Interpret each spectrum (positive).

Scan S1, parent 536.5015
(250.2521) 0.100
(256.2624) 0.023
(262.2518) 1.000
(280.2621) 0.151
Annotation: Ion C34H66NO3+, likely [M+H]+ of C34H65NO3; structure open. tR 1360 s.

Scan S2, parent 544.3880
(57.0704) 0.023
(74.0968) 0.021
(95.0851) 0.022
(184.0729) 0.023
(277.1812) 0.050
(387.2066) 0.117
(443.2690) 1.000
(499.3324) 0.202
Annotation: Unassigned. tR 1358 s.

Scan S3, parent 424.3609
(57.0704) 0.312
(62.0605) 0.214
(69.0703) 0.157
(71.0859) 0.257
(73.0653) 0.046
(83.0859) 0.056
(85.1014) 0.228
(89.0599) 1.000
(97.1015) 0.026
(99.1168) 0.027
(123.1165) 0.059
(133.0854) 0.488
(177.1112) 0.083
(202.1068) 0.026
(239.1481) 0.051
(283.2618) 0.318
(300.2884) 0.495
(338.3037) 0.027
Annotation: The ion is C22H50NO6+. tR 1364 s.

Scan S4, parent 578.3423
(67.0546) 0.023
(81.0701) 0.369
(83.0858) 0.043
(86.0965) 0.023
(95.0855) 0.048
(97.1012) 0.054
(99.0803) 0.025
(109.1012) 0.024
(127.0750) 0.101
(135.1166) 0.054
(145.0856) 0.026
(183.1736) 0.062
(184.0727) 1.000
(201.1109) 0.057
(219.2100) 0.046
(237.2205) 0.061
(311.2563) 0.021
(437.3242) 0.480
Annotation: The ion is C28H53NO9P+. Class: Glycerophospholipids. tR 1353 s.

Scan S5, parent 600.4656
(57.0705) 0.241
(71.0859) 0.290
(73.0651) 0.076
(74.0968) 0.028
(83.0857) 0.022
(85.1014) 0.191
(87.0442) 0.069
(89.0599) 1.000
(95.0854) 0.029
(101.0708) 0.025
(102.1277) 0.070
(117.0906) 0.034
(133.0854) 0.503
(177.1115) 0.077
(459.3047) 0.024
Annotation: The ion is C30H66NO10+. tR 1339 s.

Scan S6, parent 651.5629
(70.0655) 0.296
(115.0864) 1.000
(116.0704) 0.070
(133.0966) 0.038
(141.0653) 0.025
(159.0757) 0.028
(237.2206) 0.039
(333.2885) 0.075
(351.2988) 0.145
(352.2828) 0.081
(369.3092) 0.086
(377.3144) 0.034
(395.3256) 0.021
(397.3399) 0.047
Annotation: Ion C39H75N2O5+, likely [M+H]+ of C39H74N2O5; structure open. tR 1345 s.
Candidates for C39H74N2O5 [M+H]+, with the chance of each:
  CCCCCCCCC=CCCCCCCCC(=O)OC(CCCCCCCCCCCCC)CC(=O)NC(CCCN)C(=O)O (in silico): 0.09
  CCCCCCCCC=CCCCCCCCC(=O)OC(CCCCCCCC)CCCCCCC(=O)NC(CCCN)C(=O)O: 0.07
  none of these: 0.84

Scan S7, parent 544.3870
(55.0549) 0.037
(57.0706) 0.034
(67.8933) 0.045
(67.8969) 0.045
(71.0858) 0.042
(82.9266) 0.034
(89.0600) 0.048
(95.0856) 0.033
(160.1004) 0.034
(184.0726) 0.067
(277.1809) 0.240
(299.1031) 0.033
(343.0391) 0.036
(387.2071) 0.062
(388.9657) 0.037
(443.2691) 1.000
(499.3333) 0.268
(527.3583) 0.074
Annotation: No confident match or formula. tR 1347 s.

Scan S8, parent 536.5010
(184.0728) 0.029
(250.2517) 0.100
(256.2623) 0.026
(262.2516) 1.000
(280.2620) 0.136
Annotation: Ion C34H66NO3+, likely [M+H]+ of C34H65NO3; structure open. Class: Sphingolipids. tR 1328 s.

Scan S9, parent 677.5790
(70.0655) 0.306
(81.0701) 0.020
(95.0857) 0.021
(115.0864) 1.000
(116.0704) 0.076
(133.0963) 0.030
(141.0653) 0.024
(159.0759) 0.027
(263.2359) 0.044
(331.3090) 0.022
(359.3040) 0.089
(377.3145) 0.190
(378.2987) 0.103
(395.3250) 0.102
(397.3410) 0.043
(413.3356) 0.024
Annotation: Ion C41H77N2O5+, likely [M+H]+ of C41H76N2O5; structure open. tR 1354 s.
Candidates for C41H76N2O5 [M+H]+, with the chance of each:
  CCCCCCCCC=CCCCCCCCC(=O)OC(C=CCCCCCCCC)CCCCCCC(=O)NC(CCCN)C(=O)O: 0.06
  CCCCCCCCC=CCCCCCCCC(=O)OC(CCCCCC=CCCCCCCCC)CC(=O)NC(CCCN)C(=O)O (in silico): 0.05
  none of these: 0.89

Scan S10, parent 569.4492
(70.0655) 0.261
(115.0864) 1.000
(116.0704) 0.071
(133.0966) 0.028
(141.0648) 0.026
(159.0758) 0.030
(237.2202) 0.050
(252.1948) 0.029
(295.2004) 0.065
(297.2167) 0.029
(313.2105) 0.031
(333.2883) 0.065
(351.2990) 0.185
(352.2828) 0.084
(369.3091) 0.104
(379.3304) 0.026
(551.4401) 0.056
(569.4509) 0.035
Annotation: Ion C32H61N2O6+, likely [M+H]+ of C32H60N2O6; structure open. tR 1345 s.

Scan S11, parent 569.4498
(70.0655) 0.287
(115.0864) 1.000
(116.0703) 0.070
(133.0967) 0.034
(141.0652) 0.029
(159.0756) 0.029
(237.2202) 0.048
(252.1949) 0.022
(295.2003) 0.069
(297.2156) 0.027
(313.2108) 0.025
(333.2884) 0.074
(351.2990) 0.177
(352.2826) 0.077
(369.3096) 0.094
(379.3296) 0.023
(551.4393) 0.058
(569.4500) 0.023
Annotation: Ion C32H61N2O6+, likely [M+H]+ of C32H60N2O6; structure open. tR 1355 s.

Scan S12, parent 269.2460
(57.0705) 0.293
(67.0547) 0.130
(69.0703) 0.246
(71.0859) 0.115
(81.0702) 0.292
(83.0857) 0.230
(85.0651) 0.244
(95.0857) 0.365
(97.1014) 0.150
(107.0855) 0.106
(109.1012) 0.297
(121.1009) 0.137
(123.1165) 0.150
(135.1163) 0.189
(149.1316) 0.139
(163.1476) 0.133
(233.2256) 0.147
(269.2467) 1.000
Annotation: The ion is C17H33O2+. tR 1364 s.

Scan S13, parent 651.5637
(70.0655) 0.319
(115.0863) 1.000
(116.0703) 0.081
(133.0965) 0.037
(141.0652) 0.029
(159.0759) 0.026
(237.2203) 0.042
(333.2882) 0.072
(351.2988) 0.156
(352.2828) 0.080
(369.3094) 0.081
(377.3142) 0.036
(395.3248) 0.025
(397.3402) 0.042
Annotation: Ion C39H75N2O5+, likely [M+H]+ of C39H74N2O5; structure open. tR 1355 s.
Candidates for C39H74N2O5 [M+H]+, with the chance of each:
  CCCCCCCCC=CCCCCCCCC(=O)OC(CCCCCCCCCCCCC)CC(=O)NC(CCCN)C(=O)O (in silico): 0.09
  CCCCCCCCC=CCCCCCCCC(=O)OC(CCCCCCCC)CCCCCCC(=O)NC(CCCN)C(=O)O: 0.07
  none of these: 0.84

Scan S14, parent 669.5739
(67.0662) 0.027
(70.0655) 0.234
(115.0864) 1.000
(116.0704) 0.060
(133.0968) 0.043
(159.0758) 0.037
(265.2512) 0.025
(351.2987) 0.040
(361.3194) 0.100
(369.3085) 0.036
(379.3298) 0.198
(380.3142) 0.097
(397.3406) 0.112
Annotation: Ion C39H77N2O6+, likely [M+H]+ of C39H76N2O6; structure open. Class: Carboxylic acids and derivatives. tR 1343 s.
Candidates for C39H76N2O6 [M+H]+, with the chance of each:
  CCCCCCCCCCCCCCCC(CC(=O)NC(CCCN)C(=O)O)OC(=O)CC(O)CCCCCCCCCCCCC (in silico): 0.06
  CC(C)CCCCCCCCCCCC(O)CC(=O)OC(CCCCCCCCCCCC(C)C)CC(=O)NC(CCCN)C(=O)O (in silico): 0.04
  none of these: 0.90

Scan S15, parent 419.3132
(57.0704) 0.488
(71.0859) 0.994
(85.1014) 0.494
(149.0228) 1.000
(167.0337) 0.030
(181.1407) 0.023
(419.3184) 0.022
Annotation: Precursor ion composition C26H43O4+; no structure assigned. tR 1348 s.

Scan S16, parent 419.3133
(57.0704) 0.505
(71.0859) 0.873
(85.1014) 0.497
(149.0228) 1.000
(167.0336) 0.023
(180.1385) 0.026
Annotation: No annotation. tR 1338 s.

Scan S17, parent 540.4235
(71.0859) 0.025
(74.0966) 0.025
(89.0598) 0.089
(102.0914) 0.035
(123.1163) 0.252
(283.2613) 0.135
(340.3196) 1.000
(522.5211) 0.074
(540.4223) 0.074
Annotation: Ion C31H58NO6+, likely [M+H]+ of C31H57NO6; structure open. Class: Fatty Acyls. tR 1335 s.
Candidates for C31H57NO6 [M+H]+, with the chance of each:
  CCCCCCCCCCCCCCCC(=O)OCCN1C(C)(C)CC(OC(=O)CCC(=O)O)CC1(C)C (in silico): 0.22
  none of these: 0.78

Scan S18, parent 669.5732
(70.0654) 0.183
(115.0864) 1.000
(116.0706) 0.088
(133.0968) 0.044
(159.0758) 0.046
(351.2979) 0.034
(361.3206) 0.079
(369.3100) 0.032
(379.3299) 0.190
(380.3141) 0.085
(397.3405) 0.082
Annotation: Ion C39H77N2O6+, likely [M+H]+ of C39H76N2O6; structure open. tR 1332 s.
Candidates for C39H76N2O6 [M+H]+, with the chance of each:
  CCCCCCCCCCCCCCCC(CC(=O)NC(CCCN)C(=O)O)OC(=O)CC(O)CCCCCCCCCCCCC (in silico): 0.06
  CC(C)CCCCCCCCCCCC(O)CC(=O)OC(CCCCCCCCCCCC(C)C)CC(=O)NC(CCCN)C(=O)O (in silico): 0.04
  none of these: 0.90

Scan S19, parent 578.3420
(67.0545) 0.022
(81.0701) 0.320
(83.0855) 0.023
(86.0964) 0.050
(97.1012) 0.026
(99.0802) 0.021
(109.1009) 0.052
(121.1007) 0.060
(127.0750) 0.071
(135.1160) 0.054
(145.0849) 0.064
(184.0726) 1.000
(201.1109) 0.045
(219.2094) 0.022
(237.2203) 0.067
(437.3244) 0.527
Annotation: The ion is C28H53NO9P+. Class: Glycerophospholipids. tR 1331 s.

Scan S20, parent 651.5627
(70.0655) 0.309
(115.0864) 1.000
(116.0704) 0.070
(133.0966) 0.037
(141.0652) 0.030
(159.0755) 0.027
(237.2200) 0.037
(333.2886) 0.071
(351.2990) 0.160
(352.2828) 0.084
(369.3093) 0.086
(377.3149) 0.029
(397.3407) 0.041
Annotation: Ion C39H75N2O5+, likely [M+H]+ of C39H74N2O5; structure open. Class: Carboxylic acids and derivatives. tR 1334 s.
Candidates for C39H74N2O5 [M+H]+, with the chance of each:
  CCCCCCCCC=CCCCCCCCC(=O)OC(CCCCCCCCCCCCC)CC(=O)NC(CCCN)C(=O)O (in silico): 0.09
  CCCCCCCCC=CCCCCCCCC(=O)OC(CCCCCCCC)CCCCCCC(=O)NC(CCCN)C(=O)O: 0.07
  none of these: 0.84

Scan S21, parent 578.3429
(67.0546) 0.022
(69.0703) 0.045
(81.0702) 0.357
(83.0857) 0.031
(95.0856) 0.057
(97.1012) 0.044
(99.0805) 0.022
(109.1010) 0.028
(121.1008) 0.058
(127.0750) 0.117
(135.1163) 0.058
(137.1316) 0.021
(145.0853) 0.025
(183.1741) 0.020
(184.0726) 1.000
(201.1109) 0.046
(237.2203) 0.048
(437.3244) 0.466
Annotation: The ion is C28H53NO9P+. tR 1342 s.

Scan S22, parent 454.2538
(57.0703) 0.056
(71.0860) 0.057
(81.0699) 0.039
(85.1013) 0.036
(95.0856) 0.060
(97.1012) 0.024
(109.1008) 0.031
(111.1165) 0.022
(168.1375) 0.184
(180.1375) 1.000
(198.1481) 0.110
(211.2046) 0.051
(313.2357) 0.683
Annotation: Ion C20H41NO8P+, likely [M+H]+ of C20H40NO8P; structure open. tR 1331 s.
Candidates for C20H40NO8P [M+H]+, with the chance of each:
  CCCCCCCCCCCCCC(=O)OCC(COP(=O)(O)OCCN)OC=O (in silico): 0.14
  none of these: 0.86

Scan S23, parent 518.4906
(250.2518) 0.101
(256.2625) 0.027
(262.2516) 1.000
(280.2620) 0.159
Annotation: Ion C34H64NO2+, likely [M+H-H2O]+ of C34H65NO3; structure open. tR 1358 s.

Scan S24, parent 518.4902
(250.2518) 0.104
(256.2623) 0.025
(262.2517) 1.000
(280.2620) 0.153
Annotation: The ion is C34H64NO2+. tR 1326 s.

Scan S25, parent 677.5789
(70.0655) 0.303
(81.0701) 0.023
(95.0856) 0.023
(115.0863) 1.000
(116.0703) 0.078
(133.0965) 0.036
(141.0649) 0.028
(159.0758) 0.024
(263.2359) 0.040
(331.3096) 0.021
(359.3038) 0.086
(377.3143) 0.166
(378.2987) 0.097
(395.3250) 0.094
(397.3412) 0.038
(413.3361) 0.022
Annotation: Ion C41H77N2O5+, likely [M+H]+ of C41H76N2O5; structure open. tR 1333 s.
Candidates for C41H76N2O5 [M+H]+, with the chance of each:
  CCCCCCCCC=CCCCCCCCC(=O)OC(C=CCCCCCCCC)CCCCCCC(=O)NC(CCCN)C(=O)O: 0.06
  CCCCCCCCC=CCCCCCCCC(=O)OC(CCCCCC=CCCCCCCCC)CC(=O)NC(CCCN)C(=O)O (in silico): 0.05
  none of these: 0.89

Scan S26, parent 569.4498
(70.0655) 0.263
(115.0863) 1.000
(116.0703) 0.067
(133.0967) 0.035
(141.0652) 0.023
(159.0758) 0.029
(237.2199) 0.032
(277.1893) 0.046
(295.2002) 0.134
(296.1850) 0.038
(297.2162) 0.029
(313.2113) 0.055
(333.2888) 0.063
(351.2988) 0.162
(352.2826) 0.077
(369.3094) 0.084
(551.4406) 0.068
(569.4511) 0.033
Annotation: Ion C32H61N2O6+, likely [M+H]+ of C32H60N2O6; structure open. tR 1324 s.

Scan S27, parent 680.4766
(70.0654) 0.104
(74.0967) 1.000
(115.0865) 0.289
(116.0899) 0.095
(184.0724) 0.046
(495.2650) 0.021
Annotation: The ion is C42H67NO4P+. This ion alone may not settle the call. tR 1349 s.

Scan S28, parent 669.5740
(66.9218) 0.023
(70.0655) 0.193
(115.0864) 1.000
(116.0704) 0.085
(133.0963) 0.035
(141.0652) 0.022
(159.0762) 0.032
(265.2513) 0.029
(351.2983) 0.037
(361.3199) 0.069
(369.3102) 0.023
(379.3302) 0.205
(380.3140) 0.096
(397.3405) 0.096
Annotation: Ion C39H77N2O6+, likely [M+H]+ of C39H76N2O6; structure open. tR 1355 s.
Candidates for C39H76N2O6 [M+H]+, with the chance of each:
  CCCCCCCCCCCCCCCC(CC(=O)NC(CCCN)C(=O)O)OC(=O)CC(O)CCCCCCCCCCCCC (in silico): 0.06
  CC(C)CCCCCCCCCCCC(O)CC(=O)OC(CCCCCCCCCCCC(C)C)CC(=O)NC(CCCN)C(=O)O (in silico): 0.04
  none of these: 0.90

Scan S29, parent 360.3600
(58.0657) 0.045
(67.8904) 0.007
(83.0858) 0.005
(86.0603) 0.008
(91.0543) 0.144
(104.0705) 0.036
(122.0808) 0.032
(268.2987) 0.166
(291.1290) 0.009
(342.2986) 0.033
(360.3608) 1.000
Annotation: Cetalkonium, CCCCCCCCCCCCCCCC[N+](C)(C)Cc1ccccc1 or a close isomer (C25H46N, [M]+). Class: Benzene and substituted derivatives. tR 1364 s.
Candidates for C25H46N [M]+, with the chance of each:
  Cetalkonium, CCCCCCCCCCCCCCCC[N+](C)(C)Cc1ccccc1: 0.93
  none of these: 0.07

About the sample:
Organism: Polaribacter porphyrae
Instrument: Q Exactive Plus
Preparation in this study: Bacterial metabolite extracts analysed on a Q Exactive Plus LC-MS/MS.
Sample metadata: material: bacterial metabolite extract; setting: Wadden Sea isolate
Dataset: microbeMASST submission MPI Bremen
Tags: Bacteria, Metabolite extract
Repository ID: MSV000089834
